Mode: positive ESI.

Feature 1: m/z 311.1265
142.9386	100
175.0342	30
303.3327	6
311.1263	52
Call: No confident match or formula. It comes off at 12.8 min.

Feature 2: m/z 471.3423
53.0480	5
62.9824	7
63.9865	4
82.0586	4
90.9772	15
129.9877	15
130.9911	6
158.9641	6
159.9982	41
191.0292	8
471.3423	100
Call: No confident match or formula. It comes off at 12.6 min.

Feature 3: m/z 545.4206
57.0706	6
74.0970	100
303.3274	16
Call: Unknown. It comes off at 13.3 min.

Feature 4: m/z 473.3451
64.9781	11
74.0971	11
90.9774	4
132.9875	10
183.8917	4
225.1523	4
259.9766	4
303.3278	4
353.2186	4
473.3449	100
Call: Not annotated. It comes off at 12.5 min.

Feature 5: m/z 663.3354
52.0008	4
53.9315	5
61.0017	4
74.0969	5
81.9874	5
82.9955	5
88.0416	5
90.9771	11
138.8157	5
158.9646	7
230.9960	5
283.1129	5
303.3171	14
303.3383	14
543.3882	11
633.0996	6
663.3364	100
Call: No annotation. It comes off at 13.4 min.

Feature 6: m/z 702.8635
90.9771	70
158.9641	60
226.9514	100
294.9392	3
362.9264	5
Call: No confident match or formula. It comes off at 12.9 min.

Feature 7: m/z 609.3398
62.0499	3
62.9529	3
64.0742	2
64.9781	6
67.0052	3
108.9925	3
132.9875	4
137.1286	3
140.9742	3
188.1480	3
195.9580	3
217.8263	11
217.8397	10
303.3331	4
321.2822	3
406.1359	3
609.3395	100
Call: Unknown. It comes off at 13.5 min.

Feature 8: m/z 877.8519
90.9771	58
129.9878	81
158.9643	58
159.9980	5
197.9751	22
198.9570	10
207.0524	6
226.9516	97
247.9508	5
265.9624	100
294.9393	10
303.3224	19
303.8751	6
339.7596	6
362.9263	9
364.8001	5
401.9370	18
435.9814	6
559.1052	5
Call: No confident match or formula. It comes off at 13.6 min.

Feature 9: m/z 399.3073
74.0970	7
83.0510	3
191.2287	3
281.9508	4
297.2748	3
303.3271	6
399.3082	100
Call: No confident match or formula. It comes off at 12.4 min.

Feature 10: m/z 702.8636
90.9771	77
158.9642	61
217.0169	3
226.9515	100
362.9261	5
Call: No confident match or formula. It comes off at 13.3 min.

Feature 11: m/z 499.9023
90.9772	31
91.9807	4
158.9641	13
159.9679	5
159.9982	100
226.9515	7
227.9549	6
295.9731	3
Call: Not annotated. It comes off at 13.7 min.

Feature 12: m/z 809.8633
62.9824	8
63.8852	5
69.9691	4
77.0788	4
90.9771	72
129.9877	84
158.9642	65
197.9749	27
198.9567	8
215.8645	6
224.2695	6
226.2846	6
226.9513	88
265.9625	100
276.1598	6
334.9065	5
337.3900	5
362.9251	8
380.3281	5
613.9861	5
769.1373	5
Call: Not annotated. It comes off at 13.8 min.

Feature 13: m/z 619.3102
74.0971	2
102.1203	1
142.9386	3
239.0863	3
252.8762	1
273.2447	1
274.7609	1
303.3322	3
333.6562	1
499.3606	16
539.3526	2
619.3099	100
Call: Unknown. It comes off at 13.4 min.

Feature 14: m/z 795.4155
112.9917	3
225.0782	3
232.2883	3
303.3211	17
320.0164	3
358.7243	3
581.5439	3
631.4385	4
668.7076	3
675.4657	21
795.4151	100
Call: No confident match or formula. It comes off at 13.4 min.

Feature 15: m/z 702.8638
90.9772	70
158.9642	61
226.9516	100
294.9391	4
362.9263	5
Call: No confident match or formula. It comes off at 12.8 min.

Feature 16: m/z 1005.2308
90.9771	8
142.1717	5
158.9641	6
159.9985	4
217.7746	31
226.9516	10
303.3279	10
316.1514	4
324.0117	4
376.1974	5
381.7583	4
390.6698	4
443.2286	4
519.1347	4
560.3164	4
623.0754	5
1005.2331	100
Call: No confident match or formula. It comes off at 12.8 min.

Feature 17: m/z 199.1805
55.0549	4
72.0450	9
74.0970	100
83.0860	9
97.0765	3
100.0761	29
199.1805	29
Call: Ion C11H23N2O+, likely [M+H]+ of C11H22N2O; structure open. Class: Organic carbonic acids and derivatives. It comes off at 14.0 min.
Chance of each structure for C11H22N2O [M+H]+: 3-cyclohexyl-1,1-diethylurea, CCN(CC)C(=O)NC1CCCCC1 20%; other 80%
Peak formulas, by exact mass: m/z 55.0549 C4H7+; m/z 72.0450 C3H6NO+; m/z 74.0970 C4H12N+; m/z 83.0860 C6H11+; m/z 100.0761 C5H10NO+ (C6H13N lost); m/z 199.1805 C11H23N2O+ (precursor)

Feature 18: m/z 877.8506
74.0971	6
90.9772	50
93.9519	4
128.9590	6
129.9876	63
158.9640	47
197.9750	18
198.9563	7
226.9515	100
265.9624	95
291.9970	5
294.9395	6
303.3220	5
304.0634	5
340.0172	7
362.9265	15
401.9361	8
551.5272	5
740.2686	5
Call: Unassigned. It comes off at 13.7 min.

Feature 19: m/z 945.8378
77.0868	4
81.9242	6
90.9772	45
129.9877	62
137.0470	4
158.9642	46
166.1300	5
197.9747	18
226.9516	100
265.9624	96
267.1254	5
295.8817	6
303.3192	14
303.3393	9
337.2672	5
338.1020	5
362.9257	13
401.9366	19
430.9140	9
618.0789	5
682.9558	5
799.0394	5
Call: Unknown. It comes off at 13.9 min.

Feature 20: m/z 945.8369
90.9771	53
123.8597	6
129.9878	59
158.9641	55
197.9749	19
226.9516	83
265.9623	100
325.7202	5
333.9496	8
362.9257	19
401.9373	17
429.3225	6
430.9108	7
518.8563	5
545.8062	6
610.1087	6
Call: Unknown. It comes off at 13.5 min.

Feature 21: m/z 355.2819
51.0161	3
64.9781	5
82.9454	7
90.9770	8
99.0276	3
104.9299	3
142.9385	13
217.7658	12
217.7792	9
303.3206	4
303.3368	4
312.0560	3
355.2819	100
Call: Unassigned. It comes off at 13.1 min.

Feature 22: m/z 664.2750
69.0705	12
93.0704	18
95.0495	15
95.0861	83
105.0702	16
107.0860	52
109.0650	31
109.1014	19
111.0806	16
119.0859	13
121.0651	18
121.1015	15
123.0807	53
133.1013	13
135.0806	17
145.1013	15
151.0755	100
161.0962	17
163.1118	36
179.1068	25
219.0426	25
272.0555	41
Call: Ion formula C36H42NO11+; adduct and structure open. It comes off at 12.5 min.
Peak formulas, by exact mass: m/z 69.0705 C5H9+; m/z 93.0704 C7H9+; m/z 95.0495 C6H7O+; m/z 95.0861 C7H11+; m/z 105.0702 C8H9+; m/z 107.0860 C8H11+; m/z 109.0650 C7H9O+; m/z 109.1014 C8H13+; m/z 111.0806 C7H11O+; m/z 119.0859 C9H11+; m/z 121.0651 C8H9O+; m/z 121.1015 C9H13+; m/z 123.0807 C8H11O+; m/z 133.1013 C10H13+; m/z 135.0806 C9H11O+; m/z 145.1013 C11H13+; m/z 151.0755 C9H11O2+; m/z 161.0962 C11H13O+; m/z 163.1118 C11H15O+; m/z 179.1068 C11H15O2+; m/z 272.0555 C14H10NO5+

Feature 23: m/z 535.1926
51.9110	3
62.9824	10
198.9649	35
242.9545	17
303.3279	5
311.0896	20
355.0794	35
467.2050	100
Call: Not annotated. It comes off at 13.3 min.

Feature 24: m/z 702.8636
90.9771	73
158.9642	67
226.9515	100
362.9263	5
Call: Not annotated. It comes off at 13.4 min.

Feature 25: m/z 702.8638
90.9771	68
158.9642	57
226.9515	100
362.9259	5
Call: Unknown. It comes off at 13.2 min.

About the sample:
Mass spectrometer: Q Exactive HF
Preparation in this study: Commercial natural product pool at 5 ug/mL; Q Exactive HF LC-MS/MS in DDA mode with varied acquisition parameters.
Method: DDA, MS2 resolution 30K
Dose: 5 ug/mL
Material: commercial natural products pool
Project: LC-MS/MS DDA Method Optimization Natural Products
